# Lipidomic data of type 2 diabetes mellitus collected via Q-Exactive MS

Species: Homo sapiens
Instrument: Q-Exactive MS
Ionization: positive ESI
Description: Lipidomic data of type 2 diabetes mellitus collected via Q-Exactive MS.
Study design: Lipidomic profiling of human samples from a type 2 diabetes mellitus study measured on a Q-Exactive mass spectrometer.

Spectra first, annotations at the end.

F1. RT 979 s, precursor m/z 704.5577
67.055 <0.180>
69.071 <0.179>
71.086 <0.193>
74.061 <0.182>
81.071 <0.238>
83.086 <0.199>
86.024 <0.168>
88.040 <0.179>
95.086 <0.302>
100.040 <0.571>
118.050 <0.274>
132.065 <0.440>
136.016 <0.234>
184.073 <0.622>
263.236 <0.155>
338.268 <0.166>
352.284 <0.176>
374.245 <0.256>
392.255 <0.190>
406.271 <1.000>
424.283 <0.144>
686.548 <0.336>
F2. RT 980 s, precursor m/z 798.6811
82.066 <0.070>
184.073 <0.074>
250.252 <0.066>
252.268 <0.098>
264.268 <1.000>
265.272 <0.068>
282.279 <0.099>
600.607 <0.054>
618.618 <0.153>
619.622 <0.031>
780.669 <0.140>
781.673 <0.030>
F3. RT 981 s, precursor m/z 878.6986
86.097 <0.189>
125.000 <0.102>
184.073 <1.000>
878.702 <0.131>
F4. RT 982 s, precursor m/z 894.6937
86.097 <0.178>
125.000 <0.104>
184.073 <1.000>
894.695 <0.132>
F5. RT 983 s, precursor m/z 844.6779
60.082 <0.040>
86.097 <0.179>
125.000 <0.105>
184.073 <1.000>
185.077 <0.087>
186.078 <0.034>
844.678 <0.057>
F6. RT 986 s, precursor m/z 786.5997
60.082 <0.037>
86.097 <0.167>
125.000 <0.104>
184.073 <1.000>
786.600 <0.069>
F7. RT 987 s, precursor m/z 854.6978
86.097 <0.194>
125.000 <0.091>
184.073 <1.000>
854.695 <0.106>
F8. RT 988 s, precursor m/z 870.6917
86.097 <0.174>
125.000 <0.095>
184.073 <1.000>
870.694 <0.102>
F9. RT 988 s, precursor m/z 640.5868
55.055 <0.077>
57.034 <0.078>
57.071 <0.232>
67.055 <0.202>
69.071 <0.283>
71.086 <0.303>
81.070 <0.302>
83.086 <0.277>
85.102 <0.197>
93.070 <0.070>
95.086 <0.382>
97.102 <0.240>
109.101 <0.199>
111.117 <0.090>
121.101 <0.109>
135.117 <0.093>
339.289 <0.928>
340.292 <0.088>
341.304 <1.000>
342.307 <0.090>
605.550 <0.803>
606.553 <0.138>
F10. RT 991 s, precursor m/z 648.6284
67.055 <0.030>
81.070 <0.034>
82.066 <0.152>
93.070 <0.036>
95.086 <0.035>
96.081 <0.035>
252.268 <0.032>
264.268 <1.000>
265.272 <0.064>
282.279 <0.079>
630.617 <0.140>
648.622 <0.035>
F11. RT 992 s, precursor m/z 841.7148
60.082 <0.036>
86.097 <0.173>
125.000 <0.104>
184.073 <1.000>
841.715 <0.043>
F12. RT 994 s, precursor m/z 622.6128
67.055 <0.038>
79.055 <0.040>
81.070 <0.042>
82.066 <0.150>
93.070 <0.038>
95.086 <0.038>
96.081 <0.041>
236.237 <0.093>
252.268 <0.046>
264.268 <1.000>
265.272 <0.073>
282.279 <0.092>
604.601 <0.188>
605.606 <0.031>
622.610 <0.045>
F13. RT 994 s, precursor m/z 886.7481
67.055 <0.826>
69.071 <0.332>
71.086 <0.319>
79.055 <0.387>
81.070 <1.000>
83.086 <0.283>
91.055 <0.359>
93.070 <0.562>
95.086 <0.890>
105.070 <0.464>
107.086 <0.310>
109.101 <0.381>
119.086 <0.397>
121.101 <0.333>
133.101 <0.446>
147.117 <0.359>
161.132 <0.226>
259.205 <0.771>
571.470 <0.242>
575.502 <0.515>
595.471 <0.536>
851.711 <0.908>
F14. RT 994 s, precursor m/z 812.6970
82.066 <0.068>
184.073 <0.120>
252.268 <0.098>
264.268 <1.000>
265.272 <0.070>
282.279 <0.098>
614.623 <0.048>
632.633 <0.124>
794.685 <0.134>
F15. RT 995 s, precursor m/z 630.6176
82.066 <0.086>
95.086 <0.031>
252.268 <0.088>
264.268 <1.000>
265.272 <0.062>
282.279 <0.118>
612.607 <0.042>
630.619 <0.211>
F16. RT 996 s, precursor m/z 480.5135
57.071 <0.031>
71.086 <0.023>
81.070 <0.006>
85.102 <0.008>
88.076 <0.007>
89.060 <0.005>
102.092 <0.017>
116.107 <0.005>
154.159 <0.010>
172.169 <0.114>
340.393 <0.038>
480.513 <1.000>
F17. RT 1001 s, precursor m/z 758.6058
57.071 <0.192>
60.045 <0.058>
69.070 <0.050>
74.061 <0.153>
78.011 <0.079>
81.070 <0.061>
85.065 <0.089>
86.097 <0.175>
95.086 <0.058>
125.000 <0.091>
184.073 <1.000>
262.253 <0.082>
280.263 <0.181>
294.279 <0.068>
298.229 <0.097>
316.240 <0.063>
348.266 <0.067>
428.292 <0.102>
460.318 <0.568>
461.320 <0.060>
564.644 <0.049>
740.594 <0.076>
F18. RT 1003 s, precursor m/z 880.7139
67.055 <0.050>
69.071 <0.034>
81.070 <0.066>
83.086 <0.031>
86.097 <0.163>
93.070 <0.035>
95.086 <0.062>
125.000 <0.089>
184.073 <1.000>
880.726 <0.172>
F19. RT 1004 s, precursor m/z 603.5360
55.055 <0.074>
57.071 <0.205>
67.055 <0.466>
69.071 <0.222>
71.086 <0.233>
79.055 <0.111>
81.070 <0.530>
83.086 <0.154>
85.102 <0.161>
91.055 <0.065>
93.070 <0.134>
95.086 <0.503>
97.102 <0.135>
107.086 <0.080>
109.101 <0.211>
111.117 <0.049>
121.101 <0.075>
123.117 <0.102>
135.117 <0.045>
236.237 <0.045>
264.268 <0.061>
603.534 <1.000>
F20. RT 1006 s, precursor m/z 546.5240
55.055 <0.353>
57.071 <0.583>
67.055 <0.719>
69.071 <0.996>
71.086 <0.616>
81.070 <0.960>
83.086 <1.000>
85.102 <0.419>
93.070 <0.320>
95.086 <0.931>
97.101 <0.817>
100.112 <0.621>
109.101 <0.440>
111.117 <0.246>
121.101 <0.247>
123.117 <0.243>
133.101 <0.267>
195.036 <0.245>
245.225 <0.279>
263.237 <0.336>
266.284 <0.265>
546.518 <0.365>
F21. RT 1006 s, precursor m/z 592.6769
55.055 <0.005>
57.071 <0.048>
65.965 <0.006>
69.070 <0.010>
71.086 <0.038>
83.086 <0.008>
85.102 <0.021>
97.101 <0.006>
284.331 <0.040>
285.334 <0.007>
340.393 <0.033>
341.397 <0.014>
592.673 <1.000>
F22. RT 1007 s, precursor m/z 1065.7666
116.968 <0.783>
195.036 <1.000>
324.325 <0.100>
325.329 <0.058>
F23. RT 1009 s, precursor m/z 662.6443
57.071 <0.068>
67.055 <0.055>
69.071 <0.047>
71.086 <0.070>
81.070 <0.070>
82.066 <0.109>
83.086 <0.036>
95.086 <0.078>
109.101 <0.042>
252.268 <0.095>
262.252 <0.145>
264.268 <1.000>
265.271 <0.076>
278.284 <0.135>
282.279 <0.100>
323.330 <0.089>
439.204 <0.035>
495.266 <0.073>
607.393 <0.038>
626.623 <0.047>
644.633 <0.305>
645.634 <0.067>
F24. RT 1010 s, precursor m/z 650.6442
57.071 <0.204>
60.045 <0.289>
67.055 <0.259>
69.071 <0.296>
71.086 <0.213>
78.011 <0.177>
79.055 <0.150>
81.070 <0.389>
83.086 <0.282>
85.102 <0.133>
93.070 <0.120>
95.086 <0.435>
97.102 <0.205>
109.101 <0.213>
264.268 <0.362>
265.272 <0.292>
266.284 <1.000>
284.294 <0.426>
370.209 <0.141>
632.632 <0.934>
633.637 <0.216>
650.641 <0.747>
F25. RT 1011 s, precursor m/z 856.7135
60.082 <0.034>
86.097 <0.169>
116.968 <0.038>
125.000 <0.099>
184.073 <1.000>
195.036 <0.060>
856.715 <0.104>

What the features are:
F1 (704.5577): [M+H]+ of PC O-31:1, C39H78NO7P (rule-based lipid annotation).
Annotated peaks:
- m/z 686.548 C39H77NO6P+
- m/z 424.283 C20H43NO6P+
- m/z 374.245 C23H34O4+•
- m/z 184.073 C5H15NO4P+
- m/z 136.016 C3H7NO3P+
- m/z 132.065 C5H10NO3+
- m/z 118.050 C4H8NO3+
- m/z 100.040 C4H6NO2+
- m/z 95.086 C7H11+
- m/z 88.040 C3H6NO2+
- m/z 86.024 C3H4NO2+
- m/z 83.086 C6H11+
- m/z 81.071 C6H9+
- m/z 74.061 C3H8NO+
- m/z 71.086 C5H11+
- m/z 69.071 C5H9+
- m/z 67.055 C5H7+
F2 (798.6811): hexosylceramide; HexCer 18:1;O2/23:0; C47H91NO8; [M+H]+.
Annotated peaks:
- m/z 82.066 C5H8N+
F3 (878.6986): ether phosphatidylcholine; PC O-44:5; C52H96NO7P; [M+H]+. Only the total of carbons and double bonds is known.
Annotated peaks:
- m/z 878.702 C52H97NO7P+ (precursor)
- m/z 184.073 C5H15NO4P+
- m/z 125.000 C2H6O4P+
- m/z 86.097 C5H12N+
F4 (894.6937): PC 44:4, C52H96NO8P, [M+H]+; phosphatidylcholine by its class-specific fragments. Sum composition; the individual chains are not resolved.
Annotated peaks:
- m/z 894.695 C52H97NO8P+ (precursor)
- m/z 184.073 C5H15NO4P+
- m/z 125.000 C2H6O4P+
- m/z 86.097 C5H12N+
F5 (844.6779): Level 3: PC 40:1 | C48H94NO8P | [M+H]+.
Annotated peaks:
- m/z 844.678 C48H95NO8P+ (precursor)
- m/z 184.073 C5H15NO4P+
- m/z 125.000 C2H6O4P+
- m/z 86.097 C5H12N+
F6 (786.5997): Fragments are those of a phosphatidylcholine. Mass fits PC 36:2, C44H84NO8P, as [M+H]+.
Annotated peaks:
- m/z 786.600 C44H85NO8P+ (precursor)
- m/z 184.073 C5H15NO4P+
- m/z 125.000 C2H6O4P+
- m/z 86.097 C5H12N+
F7 (854.6978): Lipid: PC O-42:3 (C50H96NO7P, [M+H]+).
Annotated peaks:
- m/z 854.695 C50H97NO7P+ (precursor)
- m/z 184.073 C5H15NO4P+
- m/z 125.000 C2H6O4P+
- m/z 86.097 C5H12N+
F8 (870.6917): [M+H]+ of PC 42:2, C50H96NO8P (rule-based lipid annotation). Sum composition; the individual chains are not resolved.
Annotated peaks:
- m/z 870.694 C50H97NO8P+ (precursor)
- m/z 184.073 C5H15NO4P+
- m/z 125.000 C2H6O4P+
- m/z 86.097 C5H12N+
F9 (640.5868): [M+NH4]+ of DG 18:0_18:1, C39H74O5 (rule-based lipid annotation).
Annotated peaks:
- m/z 135.117 C10H15+
- m/z 121.101 C9H13+
- m/z 111.117 C8H15+
- m/z 109.101 C8H13+
- m/z 97.102 C7H13+
- m/z 95.086 C7H11+
- m/z 93.070 C7H9+
- m/z 85.102 C6H13+
- m/z 83.086 C6H11+
- m/z 81.070 C6H9+
- m/z 71.086 C5H11+
- m/z 69.071 C5H9+
- m/z 67.055 C5H7+
- m/z 57.071 C4H9+
- m/z 57.034 C3H5O+
- m/z 55.055 C4H7+
F10 (648.6284): Fragments are those of a ceramide. Mass fits Cer 18:1;O2/24:1, C42H81NO3, as [M+H]+. Double-bond positions are not determined.
Annotated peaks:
- m/z 282.279 C18H36NO+
- m/z 82.066 C5H8N+
F11 (841.7148): sphingomyelin; SM 44:2;O2; C49H97N2O6P; [M+H]+.
Annotated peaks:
- m/z 841.715 C49H98N2O6P+ (precursor)
- m/z 184.073 C5H15NO4P+
- m/z 125.000 C2H6O4P+
- m/z 86.097 C5H12N+
F12 (622.6128): Head-group and chain ions give ceramide: Cer 18:1;O2/22:0, C40H79NO3, [M+H]+.
Annotated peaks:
- m/z 622.610 C40H80NO3+ (precursor)
- m/z 96.081 C6H10N+
- m/z 82.066 C5H8N+
- m/z 81.070 C6H9+
F13 (886.7481): Best ion formula, uncertain: C55H100NO7+.
Annotated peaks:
- m/z 161.132 C12H17+
- m/z 147.117 C11H15+
- m/z 133.101 C10H13+
- m/z 121.101 C9H13+
- m/z 119.086 C9H11+
- m/z 109.101 C8H13+
- m/z 107.086 C8H11+
- m/z 105.070 C8H9+
- m/z 95.086 C7H11+
- m/z 93.070 C7H9+
- m/z 91.055 C7H7+
- m/z 83.086 C6H11+
- m/z 81.070 C6H9+
- m/z 79.055 C6H7+
- m/z 71.086 C5H11+
- m/z 69.071 C5H9+
- m/z 67.055 C5H7+
F14 (812.6970): Level 3: HexCer 18:1;O2/24:0 | C48H93NO8 | [M+H]+.
Annotated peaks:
- m/z 632.633 C42H82NO2+
- m/z 614.623 C42H80NO+
- m/z 282.279 C18H36NO+
- m/z 82.066 C5H8N+
F15 (630.6176): Level 3: Cer 18:1;O2/24:1 | C42H81NO3 | [M+H-H2O]+.
Annotated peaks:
- m/z 630.619 C42H80NO2+ (precursor)
- m/z 612.607 C42H78NO+
- m/z 82.066 C5H8N+
F16 (480.5135): C32H66NO+; most likely C32H65NO as [M+H]+. No structure assigned. Likely class: Fatty Acyls.
Annotated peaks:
- m/z 480.513 C32H66NO+ (precursor)
- m/z 172.169 C10H22NO+
- m/z 154.159 C10H20N+
- m/z 116.107 C6H14NO+
- m/z 102.092 C5H12NO+
- m/z 88.076 C4H10NO+
- m/z 85.102 C6H13+
- m/z 81.070 C6H9+
- m/z 71.086 C5H11+
- m/z 57.071 C4H9+
Candidates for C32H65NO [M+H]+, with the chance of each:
- 0.15 CCCCCCCCCCCCCCCCCCCCCCN(C)C(=O)CCCCCCCC (in silico)
- 0.85 something else
F17 (758.6058): Composition C43H85NO7P+; not identified further.
Annotated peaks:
- m/z 564.644 C39H82N+
- m/z 294.279 C19H36NO+
- m/z 184.073 C5H15NO4P+
- m/z 125.000 C2H6O4P+
- m/z 95.086 C7H11+
- m/z 86.097 C5H12N+
- m/z 85.065 C5H9O+
- m/z 81.070 C6H9+
- m/z 74.061 C3H8NO+
- m/z 69.070 C5H9+
- m/z 60.045 C2H6NO+
- m/z 57.071 C4H9+
F18 (880.7139): Lipid: PC O-44:4 (C52H98NO7P, [M+H]+).
Annotated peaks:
- m/z 880.726 C52H99NO7P+ (precursor)
- m/z 184.073 C5H15NO4P+
- m/z 125.000 C2H6O4P+
- m/z 95.086 C7H11+
- m/z 86.097 C5H12N+
- m/z 81.070 C6H9+
- m/z 67.055 C5H7+
F19 (603.5360): C39H71O4+; most likely C39H72O5 as [M+H-H2O]+. No structure assigned. Likely class: Glycerolipids.
Annotated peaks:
- m/z 603.534 C39H71O4+ (precursor)
- m/z 135.117 C10H15+
- m/z 123.117 C9H15+
- m/z 121.101 C9H13+
- m/z 111.117 C8H15+
- m/z 109.101 C8H13+
- m/z 107.086 C8H11+
- m/z 97.102 C7H13+
- m/z 95.086 C7H11+
- m/z 93.070 C7H9+
- m/z 91.055 C7H7+
- m/z 85.102 C6H13+
- m/z 83.086 C6H11+
- m/z 81.070 C6H9+
- m/z 79.055 C6H7+
- m/z 71.086 C5H11+
- m/z 69.071 C5H9+
- m/z 67.055 C5H7+
- m/z 57.071 C4H9+
- m/z 55.055 C4H7+
F20 (546.5240): Precursor ion composition C36H68NO2+; no structure assigned.
Annotated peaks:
- m/z 266.284 C18H36N+
- m/z 263.237 C18H31O+
- m/z 133.101 C10H13+
- m/z 123.117 C9H15+
- m/z 121.101 C9H13+
- m/z 111.117 C8H15+
- m/z 109.101 C8H13+
- m/z 100.112 C6H14N+
- m/z 97.101 C7H13+
- m/z 95.086 C7H11+
- m/z 93.070 C7H9+
- m/z 85.102 C6H13+
- m/z 83.086 C6H11+
- m/z 81.070 C6H9+
- m/z 71.086 C5H11+
- m/z 69.071 C5H9+
- m/z 67.055 C5H7+
- m/z 57.071 C4H9+
- m/z 55.055 C4H7+
F21 (592.6769): Composition C41H86N+; not identified further. (p = 0.97).
Annotated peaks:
- m/z 592.673 C41H86N+ (precursor)
- m/z 97.101 C7H13+
- m/z 85.102 C6H13+
- m/z 83.086 C6H11+
- m/z 71.086 C5H11+
- m/z 69.070 C5H9+
- m/z 57.071 C4H9+
- m/z 55.055 C4H7+
F22 (1065.7666): Unassigned.
F23 (662.6443): Fragments are those of a ceramide. Mass fits Cer 18:1;O2/25:1, C43H83NO3, as [M+H]+.
Annotated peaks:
- m/z 109.101 C8H13+
- m/z 95.086 C7H11+
- m/z 82.066 C5H8N+
- m/z 81.070 C6H9+
- m/z 71.086 C5H11+
- m/z 69.071 C5H9+
- m/z 67.055 C5H7+
- m/z 57.071 C4H9+
F24 (650.6442): [M+H]+ of Cer 18:1;O2/24:0, C42H83NO3 (rule-based lipid annotation).
Annotated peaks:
- m/z 650.641 C42H84NO3+ (precursor)
- m/z 109.101 C8H13+
- m/z 97.102 C7H13+
- m/z 95.086 C7H11+
- m/z 93.070 C7H9+
- m/z 85.102 C6H13+
- m/z 83.086 C6H11+
- m/z 81.070 C6H9+
- m/z 79.055 C6H7+
- m/z 71.086 C5H11+
- m/z 69.071 C5H9+
- m/z 67.055 C5H7+
- m/z 60.045 C2H6NO+
- m/z 57.071 C4H9+
F25 (856.7135): ether phosphatidylcholine; PC O-42:2; C50H98NO7P; [M+H]+.
Annotated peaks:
- m/z 856.715 C50H99NO7P+ (precursor)
- m/z 184.073 C5H15NO4P+
- m/z 125.000 C2H6O4P+
- m/z 86.097 C5H12N+
